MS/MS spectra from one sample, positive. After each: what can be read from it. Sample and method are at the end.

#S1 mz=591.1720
529.1348 <17> C26H25O12+ (C2H6O2 lost)
503.1192 <8> C24H23O12+ (C4H8O2 lost)
459.1272 <4>
445.1132 <12> C22H21O10+
429.1188 <30> C22H21O9+
427.1024 <15> C22H19O9+
411.1082 <31> C22H19O8+
409.0913 <21> C22H17O8+
393.0966 <23> C22H17O7+
385.0909 <6> C20H17O8+
367.0809 <100> C20H15O7+
355.0808 <4> C19H15O7+
341.0652 <10> C18H13O7+
327.0861 <10> C18H15O6+
323.0549 <16> C18H11O6+
313.0702 <9> C17H13O6+
297.0757 <5> C17H13O5+
85.0289 <5> C4H5O2+
Result: Composition C28H31O14+; not identified further. Confidence 1.00. Retention 4.7 min.

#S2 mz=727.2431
419.1334 <100> C21H23O9+
281.0816 <2>
269.0817 <3>
257.0807 <95> C15H13O4+
255.0649 <3>
145.0493 <2>
129.0547 <4> C6H9O3+
127.0393 <2>
85.0289 <13> C4H5O2+
71.0498 <8> C4H7O+
Result: Ion C33H43O18+, likely [M+H]+ of C33H42O18; structure open. Confidence 0.99. Retention 4.8 min.

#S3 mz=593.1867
575.1715 <3>
447.0905 <3>
431.1338 <42> C22H23O9+
413.1229 <100> C22H21O8+
395.1123 <53> C22H19O7+
369.0966 <52> C20H17O7+
357.0966 <26> C19H17O7+
353.1024 <3>
351.0861 <23> C20H15O6+
341.0651 <4>
339.0865 <5> C19H15O6+
337.0704 <2>
327.0858 <23> C18H15O6+
313.0703 <24> C17H13O6+
301.0702 <12> C16H13O6+
85.0289 <3>
Result: Composition C28H33O14+; not identified further. Confidence 1.00. Retention 4.7 min.

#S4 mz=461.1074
461.1055 <11> precursor
443.0970 <73> C22H19O10+ (H2O lost)
425.0860 <14> C22H17O9+ (2 H2O lost)
417.0807 <7> C20H17O10+ (C2H4O lost)
399.0709 <100> C20H15O9+ (C2H6O2 lost)
397.0916 <23> C21H17O8+ (CH2O2 + H2O lost)
381.0604 <5> C20H13O8+ (C2H8O3 lost)
371.0757 <9> C19H15O8+ (C3H6O3 lost)
369.0976 <12> C20H17O7+ (C2H4O4 lost)
359.0758 <44> C18H15O8+
357.0609 <9> C18H13O8+
353.0664 <6> C19H13O7+
345.0602 <10> C17H13O8+
343.0817 <6> C18H15O7+
341.0660 <7> C18H13O7+
329.0653 <35> C17H13O7+
299.0912 <16> C17H15O5+
281.0809 <11> C17H13O4+
Result: Composition C22H21O11+; not identified further. Likely class: Flavonoids. Possibly formed in the source. Confidence 0.99. Retention 4.8 min.

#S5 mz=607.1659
461.1069 <2>
445.1126 <22> C22H21O10+
443.0971 <5> C22H19O10+
427.1022 <100> C22H19O9+
409.0916 <7> C22H17O8+
401.0863 <7> C20H17O9+
399.1116 <4>
383.0758 <87> C20H15O8+
381.0968 <16> C21H17O7+
355.0804 <4> C19H15O7+
353.1019 <6> C20H17O6+
343.0810 <25> C18H15O7+
341.0655 <5> C18H13O7+
339.0495 <2>
337.0706 <3>
329.0653 <7> C17H13O7+
325.0700 <4>
313.0703 <13> C17H13O6+
Result: Ion C28H31O15+, likely [M+H]+ of C28H30O15; structure open. Confidence 0.82. Retention 4.7 min.

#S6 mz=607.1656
461.1076 <4>
445.1130 <22> C22H21O10+
443.0970 <8> C22H19O10+
427.1022 <100> C22H19O9+
425.0871 <3>
409.0919 <8> C22H17O8+
401.0863 <6> C20H17O9+
399.1141 <3>
383.0758 <84> C20H15O8+
381.0970 <15> C21H17O7+
355.0800 <5> C19H15O7+
353.1017 <5> C20H17O6+
344.0844 <4>
343.0810 <29> C18H15O7+
341.0652 <7> C18H13O7+
329.0652 <8> C17H13O7+
325.0705 <3>
313.0703 <14> C17H13O6+
Result: Ion C28H31O15+, likely [M+H]+ of C28H30O15; structure open. Likely class: Flavonoids. Confidence 0.83. Retention 4.7 min.

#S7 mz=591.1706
591.1700 <13> precursor
573.1597 <15> C28H29O13+ (H2O lost)
555.1501 <7> C28H27O12+ (2 H2O lost)
547.1447 <9> C26H27O13+ (C2H4O lost)
529.1339 <100> C26H25O12+ (C2H6O2 lost)
489.1389 <17> C24H25O11+
475.1228 <5> C23H23O11+
411.1073 <14> C22H19O8+
393.0966 <9> C22H17O7+
385.0914 <4> C20H17O8+
367.0810 <41> C20H15O7+
355.0809 <3>
353.0652 <4> C19H13O7+
327.0860 <11> C18H15O6+
313.0704 <7> C17H13O6+
Result: Composition C28H31O14+; not identified further. Confidence 0.99. Retention 4.8 min.

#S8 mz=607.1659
461.1079 <17> C22H21O11+
445.1132 <60> C22H21O10+
443.0968 <31> C22H19O10+
427.1024 <100> C22H19O9+
425.0860 <9> C22H17O9+
409.0917 <27> C22H17O8+
401.0836 <6>
399.0655 <9>
383.1142 <15> C21H19O7+
383.0757 <72> C20H15O8+
381.0970 <16> C21H17O7+
359.0771 <6> C18H15O8+
343.0811 <22> C18H15O7+
341.0649 <8> C18H13O7+
329.0651 <14> C17H13O7+
313.0707 <24> C17H13O6+
301.0704 <16> C16H13O6+
85.0290 <8> C4H5O2+
Result: Ion C28H31O15+, likely [M+H]+ of C28H30O15; structure open. Confidence 0.85. Retention 4.7 min.

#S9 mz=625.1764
479.1180 <25> C22H23O12+
461.1074 <50> C22H21O11+
443.0969 <100> C22H19O10+
425.0864 <48>
415.1024 <6> C21H19O9+
399.0705 <7> C20H15O9+
397.0914 <15> C21H17O8+
369.0976 <8> C20H17O7+
359.0759 <28> C18H15O8+
357.0602 <5> C18H13O8+
345.0598 <4>
343.0813 <5> C18H15O7+
329.0651 <31> C17H13O7+
317.0653 <12> C16H13O7+
301.0705 <7> C16H13O6+
129.0547 <6> C6H9O3+
85.0289 <13> C4H5O2+
71.0498 <11> C4H7O+
Result: Composition C28H33O16+; not identified further. Confidence 1.00. Retention 4.7 min.

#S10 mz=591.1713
573.1603 <2>
529.1348 <8> C26H25O12+ (C2H6O2 lost)
503.1181 <6> C24H23O12+ (C4H8O2 lost)
459.1277 <3>
445.1136 <5> C22H21O10+
429.1183 <32> C22H21O9+
427.1027 <5> C22H19O9+
411.1078 <31> C22H19O8+
409.0922 <5> C22H17O8+
393.0964 <28> C22H17O7+
385.0914 <6> C20H17O8+
367.0809 <100> C20H15O7+
355.0804 <4> C19H15O7+
341.0653 <7> C18H13O7+
327.0861 <9> C18H15O6+
323.0547 <13> C18H11O6+
313.0706 <8> C17H13O6+
297.0756 <7> C17H13O5+
Result: Composition C28H31O14+; not identified further. Confidence 1.00. Retention 4.7 min.

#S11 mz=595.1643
449.1070 <10> C21H21O11+
431.0968 <44> C21H19O10+
415.1305 <6>
413.0859 <46> C21H17O9+
399.0712 <5> C20H15O9+
395.0753 <23>
381.0604 <7>
367.0810 <6> C20H15O7+
353.0625 <5>
343.0808 <16> C18H15O7+
339.0492 <3>
329.0641 <8>
301.0705 <100> C16H13O6+
299.0544 <9> C16H11O6+
287.0547 <9> C15H11O6+
271.0602 <15> C15H11O5+
85.0289 <10> C4H5O2+
71.0498 <6> C4H7O+
Result: Composition C27H31O15+; not identified further. Likely class: Flavonoids. Confidence 1.00. Retention 4.8 min.

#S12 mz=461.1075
461.1071 <11> precursor
443.0969 <71> C22H19O10+ (H2O lost)
425.0864 <10> C22H17O9+ (2 H2O lost)
417.0812 <8> C20H17O10+ (C2H4O lost)
415.1010 <4> C21H19O9+ (CH2O2 lost)
399.0706 <100> C20H15O9+ (C2H6O2 lost)
397.0913 <20> C21H17O8+ (CH2O2 + H2O lost)
381.0595 <5> C20H13O8+ (C2H8O3 lost)
371.0758 <9> C19H15O8+ (C3H6O3 lost)
369.0972 <11> C20H17O7+ (C2H4O4 lost)
359.0757 <46> C18H15O8+
357.0599 <10> C18H13O8+
355.0434 <2>
353.0648 <6> C19H13O7+
345.0602 <10> C17H13O8+
343.0804 <5> C18H15O7+
341.0654 <4> C18H13O7+
329.0651 <31> C17H13O7+
Result: Composition C22H21O11+; not identified further. Possibly formed in the source. Confidence 0.99. Retention 4.8 min.

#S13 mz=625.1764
479.1186 <21> C22H23O12+
461.1077 <51> C22H21O11+
443.0972 <100> C22H19O10+
425.0866 <50>
415.1024 <5> C21H19O9+
399.0707 <7> C20H15O9+
397.0917 <16> C21H17O8+
383.0772 <5> C20H15O8+
369.0977 <8> C20H17O7+
359.0758 <20> C18H15O8+
357.0604 <5> C18H13O8+
343.0813 <6> C18H15O7+
329.0654 <29> C17H13O7+
317.0654 <10> C16H13O7+
301.0708 <6> C16H13O6+
129.0547 <5> C6H9O3+
85.0289 <15> C4H5O2+
71.0498 <12> C4H7O+
Result: Composition C28H33O16+; not identified further. Confidence 1.00. Retention 4.7 min.

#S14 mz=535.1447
517.1331 <14> C25H25O12+ (H2O lost)
499.1224 <12> C25H23O11+ (2 H2O lost)
373.0909 <23> C19H17O8+
371.0757 <62> C19H15O8+
355.0808 <100> C19H15O7+
353.0649 <15> C19H13O7+
343.0814 <6> C18H15O7+
341.0669 <2>
337.0710 <10> C19H13O6+
327.0852 <3>
325.0716 <3>
323.0547 <3>
313.0704 <4> C17H13O6+
297.0751 <3>
129.0547 <8> C6H9O3+
85.0289 <34> C4H5O2+
75.0446 <2>
71.0498 <23> C4H7O+
Result: Ion C25H27O13+, likely [M+H]+ of C25H26O13; structure open. Confidence 0.86. Retention 4.7 min.

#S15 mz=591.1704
591.1702 <13> precursor
573.1603 <16> C28H29O13+ (H2O lost)
555.1506 <7> C28H27O12+ (2 H2O lost)
547.1432 <10> C26H27O13+ (C2H4O lost)
529.1340 <100> C26H25O12+ (C2H6O2 lost)
489.1393 <16> C24H25O11+
475.1251 <5> C23H23O11+
429.1187 <2>
411.1075 <14> C22H19O8+
393.0961 <10> C22H17O7+
385.0903 <4> C20H17O8+
367.0809 <44> C20H15O7+
355.0804 <2>
353.0652 <6> C19H13O7+
327.0864 <12> C18H15O6+
313.0707 <7> C17H13O6+
Result: Composition C28H31O14+; not identified further. Confidence 0.99. Retention 4.8 min.

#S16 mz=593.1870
431.1338 <39> C22H23O9+
413.1229 <100> C22H21O8+
395.1125 <51> C22H19O7+
369.0966 <51> C20H17O7+
357.0967 <27> C19H17O7+
353.1023 <3>
351.0861 <24> C20H15O6+
341.1026 <2>
339.0868 <4> C19H15O6+
337.0712 <2>
327.0860 <27> C18H15O6+
313.0705 <21> C17H13O6+
301.0706 <16> C16H13O6+
85.0290 <2>
Result: Composition C28H33O14+; not identified further. Confidence 1.00. Retention 4.7 min.

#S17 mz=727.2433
419.1331 <82> C21H23O9+
323.0912 <2>
299.0910 <3>
281.0804 <3>
269.0807 <2>
257.0805 <100> C15H13O4+
255.0648 <3>
145.0495 <3>
129.0546 <4>
127.0390 <2>
85.0289 <15> C4H5O2+
71.0498 <8> C4H7O+
Result: Ion C33H43O18+, likely [M+H]+ of C33H42O18; structure open. Confidence 0.99. Retention 4.8 min.

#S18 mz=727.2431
419.1333 <96> C21H23O9+
299.0915 <3>
281.0825 <3>
257.0806 <100> C15H13O4+
255.0648 <3>
145.0493 <2>
129.0546 <4>
85.0290 <15> C4H5O2+
71.0498 <7> C4H7O+
Result: Ion C33H43O18+, likely [M+H]+ of C33H42O18; structure open. Confidence 0.99. Retention 4.8 min.

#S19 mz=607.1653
461.1074 <57> C22H21O11+
445.1117 <10>
443.0970 <100> C22H19O10+
427.1020 <17>
425.0873 <15> C22H17O9+
417.0835 <7> C20H17O10+
409.0891 <6>
399.0710 <58> C20H15O9+
397.0906 <15> C21H17O8+
371.0766 <5> C19H15O8+
369.0986 <7> C20H17O7+
359.0760 <26> C18H15O8+
357.0598 <5> C18H13O8+
345.0588 <6>
329.0659 <13> C17H13O7+
129.0551 <6> C6H9O3+
85.0290 <18> C4H5O2+
71.0498 <11> C4H7O+
Result: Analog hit: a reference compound | CC1OC(c2c(O)cc3oc(-c4ccc(O)cc4)cc(=O)c3c2O)C(OC2OC(C)C(O)C(O)C2O)C(O)C1=O | [M+H]+ | delta +46.0055 | +CH2O2. Formula C28H30O15, [M+H]+. The scaffold is a hypothesis. Retention 4.8 min.

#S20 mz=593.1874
575.1772 <4>
531.1456 <3>
447.0907 <6> C21H19O11+
431.1338 <46> C22H23O9+
413.1230 <100> C22H21O8+
395.1125 <52> C22H19O7+
385.0937 <3>
369.0965 <50> C20H17O7+
357.0964 <28> C19H17O7+
353.1035 <3>
351.0860 <24> C20H15O6+
341.1024 <3>
341.0650 <5> C18H13O7+
339.0865 <5> C19H15O6+
327.0857 <21> C18H15O6+
313.0703 <27> C17H13O6+
301.0705 <9> C16H13O6+
85.0288 <4> C4H5O2+
Result: Composition C28H33O14+; not identified further. Confidence 1.00. Retention 4.7 min.

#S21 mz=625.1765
479.1186 <25> C22H23O12+
461.1078 <71> C22H21O11+
445.1129 <6> C22H21O10+
443.0973 <100> C22H19O10+
427.1033 <12> C22H19O9+
425.0865 <41>
409.0926 <7>
399.0693 <9>
397.0920 <16> C21H17O8+
383.0773 <10> C20H15O8+
359.0755 <35> C18H15O8+
357.0620 <6> C18H13O8+
343.0811 <24> C18H15O7+
329.0653 <30> C17H13O7+
317.0657 <14> C16H13O7+
313.0700 <7> C17H13O6+
85.0290 <16> C4H5O2+
71.0498 <12> C4H7O+
Result: Composition C28H33O16+; not identified further. Confidence 1.00. Retention 4.7 min.

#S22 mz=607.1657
461.1076 <57> C22H21O11+
445.1127 <26>
443.0970 <100> C22H19O10+
427.1021 <21>
425.0861 <11> C22H17O9+
417.0810 <7> C20H17O10+
409.0915 <8>
399.0706 <67> C20H15O9+
397.0916 <15> C21H17O8+
383.1135 <9>
383.0743 <9>
359.0757 <29> C18H15O8+
357.0598 <7> C18H13O8+
345.0603 <6> C17H13O8+
341.0652 <8> C18H13O7+
329.0652 <15> C17H13O7+
85.0289 <14> C4H5O2+
71.0498 <12> C4H7O+
Result: Level 3: related to the [M+H]+ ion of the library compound, CC1OC(c2c(O)cc3oc(-c4ccc(O)cc4)cc(=O)c3c2O)C(OC2OC(C)C(O)C(O)C2O)C(O)C1=O, with +CH2O2 (+46.0055 Da). Formula C28H30O15, [M+H]+. Treat the relationship as a lead only. Retention 4.8 min.

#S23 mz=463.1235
463.1219 <8> precursor
445.1115 <20> C22H21O10+ (H2O lost)
427.1021 <38> C22H19O9+ (2 H2O lost)
409.0918 <39> C22H17O8+ (3 H2O lost)
397.0920 <36> C21H17O8+ (CH6O3 lost)
391.0813 <16> C22H15O7+ (H8O4 lost)
381.0959 <7> C21H17O7+ (CH6O4 lost)
379.0808 <11> C21H15O7+ (CH8O4 lost)
367.0809 <78> C20H15O7+ (C2H8O4 lost)
353.1016 <12> C20H17O6+
343.0809 <90> C18H15O7+
341.0634 <2>
339.0864 <5> C19H15O6+
325.0706 <5> C18H13O6+
313.0704 <100> C17H13O6+
301.0707 <18> C16H13O6+
287.0553 <10> C15H11O6+
283.0617 <2>
Result: Composition C22H23O11+; not identified further. Confidence 1.00. Retention 4.7 min.

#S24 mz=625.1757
479.1176 <29> C22H23O12+
461.1074 <63> C22H21O11+
443.0970 <100> C22H19O10+
425.0863 <45>
399.0714 <15> C20H15O9+
397.0903 <14> C21H17O8+
387.0700 <12> C19H15O9+
359.0759 <69> C18H15O8+
357.0587 <7>
343.0807 <14> C18H15O7+
341.0659 <6> C18H13O7+
329.0652 <29> C17H13O7+
317.0652 <15> C16H13O7+
313.0694 <6> C17H13O6+
301.0701 <14> C16H13O6+
129.0548 <6> C6H9O3+
85.0290 <18> C4H5O2+
71.0498 <14> C4H7O+
Result: Composition C28H33O16+; not identified further. Confidence 1.00. Retention 4.8 min.

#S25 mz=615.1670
615.1677 <100> precursor
597.1537 <3>
453.1154 <65> C22H22NaO9+
435.1049 <26> C22H20NaO8+
349.0681 <5> C18H14NaO6+
127.0368 <2>
Result: Ion C28H32NaO14+, likely [M+Na]+ of C28H32O14; structure open. Confidence 1.00. Retention 4.8 min.

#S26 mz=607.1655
461.1075 <56> C22H21O11+
445.1127 <5>
443.0970 <100> C22H19O10+
427.1027 <7>
425.0864 <9> C22H17O9+
417.0816 <7> C20H17O10+
399.0707 <68> C20H15O9+
397.0914 <14> C21H17O8+
371.0759 <4> C19H15O8+
369.0977 <6> C20H17O7+
359.0757 <29> C18H15O8+
357.0604 <6> C18H13O8+
345.0602 <6> C17H13O8+
341.0652 <4> C18H13O7+
329.0653 <13> C17H13O7+
129.0547 <5> C6H9O3+
85.0289 <13> C4H5O2+
71.0498 <11> C4H7O+
Result: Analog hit: a known compound | CC1OC(c2c(O)cc3oc(-c4ccc(O)cc4)cc(=O)c3c2O)C(OC2OC(C)C(O)C(O)C2O)C(O)C1=O | [M+H]+ | delta +46.0055 | +CH2O2. Formula C28H30O15, [M+H]+. The scaffold is a hypothesis. Retention 4.8 min.

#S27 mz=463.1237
463.1238 <9> precursor
445.1126 <19> C22H21O10+ (H2O lost)
427.1023 <37> C22H19O9+ (2 H2O lost)
409.0917 <37> C22H17O8+ (3 H2O lost)
397.0916 <35> C21H17O8+ (CH6O3 lost)
391.0811 <13> C22H15O7+ (H8O4 lost)
381.0964 <7> C21H17O7+ (CH6O4 lost)
379.0810 <12> C21H15O7+ (CH8O4 lost)
367.0809 <86> C20H15O7+ (C2H8O4 lost)
353.1018 <13> C20H17O6+
343.0811 <81> C18H15O7+
339.0861 <5> C19H15O6+
325.0690 <4>
313.0704 <100> C17H13O6+
301.0705 <11> C16H13O6+
287.0535 <4>
Result: Composition C22H23O11+; not identified further. Likely class: Flavonoids. Confidence 1.00. Retention 4.7 min.

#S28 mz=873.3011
547.1778 <5>
529.1705 <6> C27H29O11+
461.1430 <6> C23H25O10+
443.1365 <2>
419.1333 <100> C21H23O9+
367.1147 <4>
349.1080 <4>
323.0906 <3>
299.0914 <6> C17H15O5+
281.0809 <4>
269.0802 <2>
257.0806 <65> C15H13O4+
145.0498 <2>
129.0545 <5> C6H9O3+
127.0390 <3>
111.0439 <2>
85.0288 <16> C4H5O2+
71.0497 <8> C4H7O+
Result: Ion C39H53O22+, likely [M+H]+ of C39H52O22; structure open. Confidence 0.99. Retention 4.8 min.

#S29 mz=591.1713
591.1688 <23> precursor
573.1599 <19> C28H29O13+ (H2O lost)
555.1495 <7> C28H27O12+ (2 H2O lost)
547.1443 <8> C26H27O13+ (C2H4O lost)
529.1340 <100> C26H25O12+ (C2H6O2 lost)
489.1389 <14> C24H25O11+
475.1234 <4>
429.1190 <9> C22H21O9+
427.1017 <2>
411.1076 <16> C22H19O8+
393.0964 <11> C22H17O7+
385.0913 <4> C20H17O8+
367.0810 <49> C20H15O7+
355.0804 <3>
353.0649 <3>
327.0861 <8> C18H15O6+
313.0701 <6> C17H13O6+
Result: Composition C28H31O14+; not identified further. Likely class: Flavonoids. Confidence 0.99. Retention 4.7 min.

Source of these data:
Species: Senna hebecarpa
MS platform: Orbitrap Fusion
Setting: botanical garden, adult live plants
Project: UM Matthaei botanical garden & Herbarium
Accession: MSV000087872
